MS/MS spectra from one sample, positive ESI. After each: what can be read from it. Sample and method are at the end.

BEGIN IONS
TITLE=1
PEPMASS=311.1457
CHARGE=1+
311.146 100 C14H24NaO6+ precursor
293.137 22 C14H22NaO5+ loss of H2O
267.102 1
249.146 10 C13H22NaO3+ loss of CH2O3
231.136 1 C13H20NaO2+ loss of CH4O4
225.111 2 C10H18NaO4+ loss of C4H6O2
225.090 1
209.117 1 C12H17O3+
167.034 2 C8H7O4+
163.113 1
151.075 1 C9H11O2+
147.081 1 C10H11O+
139.867 1
137.096 1 C9H13O+
128.948 1
127.112 1 C8H15O+
125.096 4 C8H13O+
125.060 2 C7H9O2+
121.101 1 C9H13+
120.080 1
99.044 2 C5H7O2+
95.085 2 C7H11+
95.049 2 C6H7O+
85.082 1
81.034 2 C5H5O+
69.034 2 C4H5O+
END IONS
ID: C14H24NaO6+; most likely C14H24O6 as [M+Na]+. No structure assigned. (p = 0.98). Elutes at 162 s.
Candidates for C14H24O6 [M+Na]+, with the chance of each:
3,10-dihydroxy-4,9-dimethyldodec-6-enedioic acid, CC(CC=CCC(C)C(O)CC(=O)O)C(O)CC(=O)O, p=0.16
CC(O)CCCCC=CC(O)C(O)C1OC(=O)CC1O (in silico), p=0.03
other, p=0.81

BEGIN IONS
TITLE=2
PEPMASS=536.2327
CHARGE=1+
357.357 1
263.294 2
219.100 2
207.102 2
196.105 4
195.101 100 C11H15O3+
194.082 3
181.049 10 C9H9O4+
167.070 7 C9H11O3+
163.075 11 C10H11O2+
148.949 1
127.039 9 C6H7O3+
107.049 6 C7H7O+
103.039 3
85.028 6 C4H5O2+
62.016 1
51.049 1
END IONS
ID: C23H38NO13+; most likely C23H34O13 as [M+NH4]+. No structure assigned. (p = 0.98). Elutes at 168 s.

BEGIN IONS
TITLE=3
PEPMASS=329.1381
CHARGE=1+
329.140 21 C19H21O5+ precursor
311.126 4
297.110 4
287.079 3
279.100 5
231.054 4
181.086 64 C10H13O3+
180.078 3
177.055 6 C10H9O3+
176.079 5
175.075 100 C11H11O2+
167.070 58 C9H11O3+
167.034 40 C8H7O4+
166.062 3
162.067 4
157.065 16 C11H9O+
153.055 11 C8H9O3+
151.039 5 C8H7O3+
149.096 3
149.060 13 C9H9O2+
137.059 6 C8H9O2+
129.070 7 C10H9+
125.095 3
123.044 16 C7H7O2+
121.065 7 C8H9O+
107.049 12 C7H7O+
93.070 5 C7H9+
81.034 4 C5H5O+
END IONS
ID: Composition C19H21O5+; not identified further. (p = 0.97). Elutes at 162 s.

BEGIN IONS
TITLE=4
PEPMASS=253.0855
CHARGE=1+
253.086 83 C16H13O3+ precursor
236.078 8
235.113 3
235.075 100 C16H11O2+ loss of H2O
225.092 10 C15H13O2+ loss of CO
217.122 2
212.079 3
211.075 61 C14H11O2+ loss of C2H2O
210.067 2
208.084 2
207.081 31 C15H11O+ loss of CH2O2
206.071 1
199.076 6 C13H11O2+ loss of C3H2O
197.096 5 C14H13O+ loss of C2O2
193.064 1
189.069 2
183.081 8 C13H11O+ loss of C3H2O2
181.065 2
180.089 2
179.085 22 C14H11+ loss of C2H2O3
178.078 5
165.070 4
155.085 3
153.070 2
121.064 3
109.064 2
93.070 2
81.070 2
END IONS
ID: Composition C16H13O3+; not identified further. (p = 1.00). Elutes at 174 s.

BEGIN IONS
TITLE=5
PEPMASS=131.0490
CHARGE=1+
131.049 78 C9H7O+ precursor
129.070 5
125.961 16
116.062 5
113.964 17
108.958 3
107.950 10
104.057 4
103.054 100 C8H7+ loss of CO
95.049 1
91.054 21
90.948 15
90.903 4
89.940 7
84.081 1
72.937 32
71.952 1
71.930 11
57.070 1
56.965 1
END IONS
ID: Composition C9H7O+; not identified further. Class: Cinnamic acids and derivatives. (p = 1.00). Elutes at 157 s.
Candidates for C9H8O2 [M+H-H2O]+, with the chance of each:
Cinnamic acid, O=C(O)C=Cc1ccccc1, p=0.30
other, p=0.70

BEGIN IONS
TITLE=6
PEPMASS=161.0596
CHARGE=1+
161.060 26 C10H9O2+ precursor
150.992 1
146.073 1
143.086 3
143.061 2
134.068 3
133.101 11
133.065 57 C9H9O+ loss of CO
131.049 4
119.086 10
118.041 7
117.070 2
115.054 20 C9H7+ loss of CH2O2
106.073 5
105.070 100 C8H9+ loss of C2O2
103.054 12 C8H7+ loss of C2H2O2
95.049 1
91.054 9 C7H7+ loss of C3H2O2
81.070 1
79.054 9 C6H7+ loss of C4H2O2
56.965 3
55.018 4 C3H3O+
END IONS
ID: Composition C10H9O2+; not identified further. May be an in-source fragment. (p = 1.00). Elutes at 161 s.

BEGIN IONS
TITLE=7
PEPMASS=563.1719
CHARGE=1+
563.172 100 C25H32NaO13+ precursor
414.674 7
335.073 8 C14H16NaO8+
257.076 8
251.859 7
251.088 9 C11H16NaO5+
250.082 27 C11H15NaO5+•
205.047 49 C9H10NaO4+
88.910 4
79.977 5
END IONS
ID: C25H32NaO13+; most likely C25H32O13 as [M+Na]+. No structure assigned. (p = 0.95). Elutes at 159 s.

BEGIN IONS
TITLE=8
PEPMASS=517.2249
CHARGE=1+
517.225 100 C22H38NaO12+ precursor
365.105 18 C12H22NaO11+
355.173 4 C16H28NaO7+
305.085 1 C10H18NaO9+
279.263 1
251.971 1
171.963 1
63.042 1
63.035 1
END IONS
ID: C22H38NaO12+; most likely C22H38O12 as [M+Na]+. No structure assigned. (p = 0.97). Elutes at 172 s.

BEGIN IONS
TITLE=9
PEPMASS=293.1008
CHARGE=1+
293.101 100 C15H17O6+ precursor
275.090 40
265.106 9 C14H17O5+ loss of CO
263.090 25
262.084 24 C14H14O5+•
251.092 10 C13H15O5+ loss of C2H2O
250.083 9
249.076 30 C13H13O5+ loss of C2H4O
247.097 38 C14H15O4+ loss of CH2O2
244.072 8
235.096 11 C13H15O4+ loss of C2H2O2
233.080 44 C13H13O4+ loss of C2H4O2
221.080 92 C12H13O4+ loss of C3H4O2
220.072 10 C12H12O4+•
219.064 21 C12H11O4+ loss of C3H6O2
216.078 9
208.072 19 C11H12O4+•
207.063 10
206.057 41 C11H10O4+•
205.086 23 C12H13O3+ loss of C3H4O3
204.078 30 C12H12O3+•
197.081 7 C10H13O4+ loss of C5H4O2
194.056 8
192.077 10 C11H12O3+•
191.070 21 C11H11O3+
184.073 9
181.085 8 C10H13O3+
85.028 8 C4H5O2+
END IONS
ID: Level 4: C15H16O6 | [M+H]+. Elutes at 131 s.

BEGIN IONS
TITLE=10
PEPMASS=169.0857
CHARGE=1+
151.123 8
151.075 31 C9H11O2+ loss of H2O
151.038 7
146.962 23
146.060 17
143.070 17 C7H11O3+ loss of C2H2
141.055 45 C7H9O3+ loss of C2H4
128.951 36
126.031 13 C6H6O3+•
125.060 59 C7H9O2+ loss of C2H4O
123.080 100 C8H11O+ loss of CH2O2
113.059 16 C6H9O2+ loss of C3H4O
111.080 5 C7H11O+ loss of C2H2O2
111.044 32 C6H7O2+ loss of C3H6O
109.064 20 C7H9O+ loss of C2H4O2
109.028 12 C6H5O2+ loss of C3H8O
105.069 17 C8H9+ loss of CH2O2 + H2O
99.044 16 C5H7O2+ loss of C4H6O
97.065 45 C6H9O+ loss of C3H4O2
95.086 45 C7H11+ loss of C2H2O3
95.049 5 C6H7O+ loss of C3H6O2
93.069 4 C7H9+ loss of C2H4O3
88.968 5
81.070 18 C6H9+ loss of C3H4O3
79.054 20 C6H7+ loss of C3H6O3
71.049 6 C4H7O+ loss of C5H6O2
69.034 5 C4H5O+
55.018 5 C3H3O+
END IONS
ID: Composition C9H13O3+; not identified further. (p = 0.99). Elutes at 144 s.

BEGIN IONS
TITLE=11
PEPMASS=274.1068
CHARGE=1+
274.107 100 C15H16NO4+ precursor
194.060 2
189.127 23
173.117 9
171.118 2
169.101 2
155.106 5
149.096 2
149.059 7 C9H9O2+
147.117 2
147.080 2
145.101 2
131.049 43 C9H7O+
127.058 2
126.055 67 C6H8NO2+
123.044 2
121.065 2
119.085 3 C9H11+
109.101 14
109.065 2
107.085 2
107.049 25 C7H7O+
103.054 50 C8H7+
93.070 3 C7H9+
87.044 2
86.060 3 C4H8NO+
79.054 6 C6H7+
67.055 3 C5H7+
END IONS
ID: Composition C15H16NO4+; not identified further. (p = 1.00). Elutes at 166 s.
Candidates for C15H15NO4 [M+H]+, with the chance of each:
Cc1cc(O)cc(=O)n1C(Cc1ccccc1)C(=O)O, p=0.18
Cc1c(O)c(=O)ccn1C(Cc1ccccc1)C(=O)O, p=0.16
other, p=0.66

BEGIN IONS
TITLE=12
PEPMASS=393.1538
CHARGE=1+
393.150 15 C20H25O8+ precursor
380.434 4
332.140 3
301.107 4
197.081 66 C10H13O4+
181.050 5 C9H9O4+
179.070 52 C10H11O3+
151.039 100 C8H7O3+
149.060 4 C9H9O2+
147.044 4 C9H7O2+
137.059 4 C8H9O2+
125.060 67 C7H9O2+
105.897 3
73.029 39 C3H5O2+
55.018 3
END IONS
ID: Composition C20H25O8+; not identified further. Class: Organooxygen compounds. (p = 1.00). Elutes at 155 s.

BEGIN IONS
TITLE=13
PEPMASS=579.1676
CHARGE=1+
579.168 100 C25H32NaO14+ precursor
512.165 3
441.668 3
365.083 9 C15H18NaO9+
292.250 3
237.073 14 C10H14NaO5+
236.066 10 C10H13NaO5+•
221.042 3 C9H10NaO5+
220.034 4 C9H9NaO5+•
205.047 29 C9H10NaO4+
175.037 3 C8H8NaO3+
167.030 2
155.979 2
74.106 2
55.069 2
53.951 3
END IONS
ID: C25H32NaO14+; most likely C25H32O14 as [M+Na]+. No structure assigned. Class: Tannins. (p = 0.96). Elutes at 156 s.
Candidates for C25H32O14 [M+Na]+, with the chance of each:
COc1cc(C(O)C(O)CO)ccc1OC1OC(COC(=O)c2cc(OC)c(O)c(OC)c2)C(O)C(O)C1O (in silico), p=0.15
COc1cc(C(=O)OCC2OC(Oc3c(OC)cc(C(O)CO)cc3OC)C(O)C(O)C2O)cc(OC)c1O (in silico), p=0.03
other, p=0.82

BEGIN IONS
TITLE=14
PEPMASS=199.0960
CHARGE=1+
182.089 3
181.086 100 C10H13O3+ loss of H2O
171.117 1
166.062 17 C9H10O3+•
157.101 2
153.091 2
152.082 2
149.060 10 C9H9O2+ loss of CH6O2
140.047 8
139.075 2
138.067 1
137.059 1
135.080 2
131.049 2
125.060 2
123.044 2
121.065 23 C8H9O+ loss of C2H6O3
111.081 2
111.044 2
103.054 7 C8H7+ loss of C2H8O4
100.076 4
95.049 7 C6H7O+
93.070 22 C7H9+
91.054 10 C7H7+
74.097 11
71.050 1
69.034 1
68.932 1
END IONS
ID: C10H15O4+; most likely C10H14O4 as [M+H]+. No structure assigned. Class: Phenols. (p = 0.99). Elutes at 146 s.

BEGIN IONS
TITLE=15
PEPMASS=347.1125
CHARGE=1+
347.113 23 C18H19O7+ precursor
329.102 23 C18H17O6+ loss of H2O
301.107 10 C17H17O5+ loss of CH2O2
299.090 42
287.091 10 C16H15O5+ loss of C2H4O2
207.065 100 C11H11O4+
193.049 49 C10H9O4+
181.086 28 C10H13O3+
181.050 23 C9H9O4+
180.078 10 C10H12O3+•
179.070 30 C10H11O3+
175.075 51 C11H11O2+
167.070 48 C9H11O3+
167.034 53 C8H7O4+
165.055 9 C9H9O3+
162.067 7
153.055 28 C8H9O3+
151.075 10 C9H11O2+
151.039 22 C8H7O3+
150.068 25 C9H10O2+•
149.060 51 C9H9O2+
147.044 39 C9H7O2+
137.060 94 C8H9O2+
123.044 11 C7H7O2+
121.065 32 C8H9O+
119.049 10 C8H7O+
107.049 8 C7H7O+
93.070 11 C7H9+
END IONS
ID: Composition C18H19O7+; not identified further. (p = 1.00). Elutes at 154 s.
Candidates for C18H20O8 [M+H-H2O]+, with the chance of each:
guaiacylglycerol-beta-vanillic acid ether, COc1cc(C(O)C(CO)Oc2ccc(C(=O)O)cc2OC)ccc1O, p=0.10
other, p=0.90

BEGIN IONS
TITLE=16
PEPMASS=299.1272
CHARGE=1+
281.136 30
258.089 10 C15H14O4+•
253.122 6 C17H17O2+ loss of CH2O2
249.092 6
221.096 5 C16H13O+ loss of C2H6O3
193.100 3
189.091 4
182.184 3
180.798 3
175.075 71 C11H11O2+
165.091 3
157.065 5 C11H9O+
151.075 100 C9H11O2+
149.060 17 C9H9O2+
147.081 3
137.060 78 C8H9O2+
129.070 6 C10H9+
123.044 11 C7H7O2+
121.065 6 C8H9O+
119.086 3
119.049 14 C8H7O+
109.065 3
99.044 3
95.049 11 C6H7O+
91.054 13 C7H7+
74.975 3
59.071 2
END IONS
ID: Composition C18H19O4+; not identified further. (p = 0.99). Elutes at 165 s.

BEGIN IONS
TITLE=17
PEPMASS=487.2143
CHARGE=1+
487.215 100 C21H36NaO11+ precursor
335.094 32 C11H20NaO10+
279.745 3
174.165 3
END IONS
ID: Composition C21H36NaO11+; not identified further. (p = 0.91). Elutes at 154 s.

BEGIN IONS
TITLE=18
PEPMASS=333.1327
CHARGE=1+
333.133 60 C18H21O6+ precursor
315.123 66 C18H19O5+ loss of H2O
303.121 22
283.096 100 C17H15O4+ loss of CH6O2
255.102 44 C16H15O3+ loss of C2H6O3
239.107 89 C16H15O2+ loss of C2H6O4
237.090 22 C16H13O2+ loss of C2H8O4
227.107 16 C15H15O2+
225.090 20 C15H13O2+
224.084 19 C15H12O2+•
223.075 11 C15H11O2+
218.094 17 C13H14O3+•
211.111 24 C15H15O+
209.096 28 C15H13O+
207.081 12 C15H11O+
205.086 51 C12H13O3+
204.078 14 C12H12O3+•
199.111 18 C14H15O+
197.096 11 C14H13O+
196.088 22 C14H12O+•
195.080 16 C14H11O+
193.086 34 C11H13O3+
181.102 11 C14H13+
181.065 11 C13H9O+
179.085 19 C14H11+
167.085 13 C13H11+
167.070 48 C9H11O3+
133.065 10 C9H9O+
END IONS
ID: C18H21O6+; most likely C18H20O6 as [M+H]+. No structure assigned. (p = 0.75). Elutes at 153 s.

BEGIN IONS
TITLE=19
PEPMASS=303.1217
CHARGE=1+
303.122 100 C17H19O5+ precursor
285.112 10 C17H17O4+ loss of H2O
275.127 9 C16H19O4+ loss of CO
271.095 8
259.096 9 C15H15O4+ loss of C2H4O
257.117 10 C16H17O3+ loss of CH2O2
253.087 8
243.101 20 C15H15O3+ loss of C2H4O2
233.117 8 C14H17O3+ loss of C3H2O2
225.091 26 C15H13O2+ loss of C2H6O3
219.101 27 C13H15O3+ loss of C4H4O2
211.076 8 C14H11O2+ loss of C3H8O3
207.101 16 C12H15O3+ loss of C5H4O2
205.086 62 C12H13O3+ loss of C5H6O2
201.091 7 C13H13O2+
197.096 17 C14H13O+
187.075 18 C12H11O2+
183.080 17 C13H11O+
181.050 8 C9H9O4+
180.102 6
179.085 8 C14H11+
171.081 6 C12H11O+
167.071 8
159.080 8 C11H11O+
151.039 40 C8H7O3+
123.044 20 C7H7O2+
97.028 53 C5H5O2+
85.029 7 C4H5O2+
END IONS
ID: Precursor ion composition C17H19O5+; no structure assigned. Elutes at 169 s.

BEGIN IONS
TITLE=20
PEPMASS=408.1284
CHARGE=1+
357.377 7
250.071 32 C12H12NO5+
125.043 7
124.039 100 C6H6NO2+
109.028 17 C6H5O2+
106.029 76 C6H4NO+
85.028 7 C4H5O2+
81.034 12 C5H5O+
69.034 8 C4H5O+
END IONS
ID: C19H22NO9+; most likely C19H21NO9 as [M+H]+. No structure assigned. Class: Organooxygen compounds. (p = 0.97). Elutes at 150 s.
Candidates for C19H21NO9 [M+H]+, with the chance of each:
COc1cc(O)ccc1OC1OC(COC(=O)c2cccnc2)C(O)C(O)C1O (in silico), p=0.10
COc1cc(OC2OC(COC(=O)c3cccnc3)C(O)C(O)C2O)ccc1O (in silico), p=0.04
other, p=0.86

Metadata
Sample origin: Homo sapiens
MS platform: Q Exactive
Material: stool
Method: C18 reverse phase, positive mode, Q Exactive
Time: visit 1
Treatment: baseline (normal sleep)
Extract: ethanol-water (9:1)
Data set: ONR Primary - Stool
Keywords: metabolomics, GNPS, Humans, Sleep
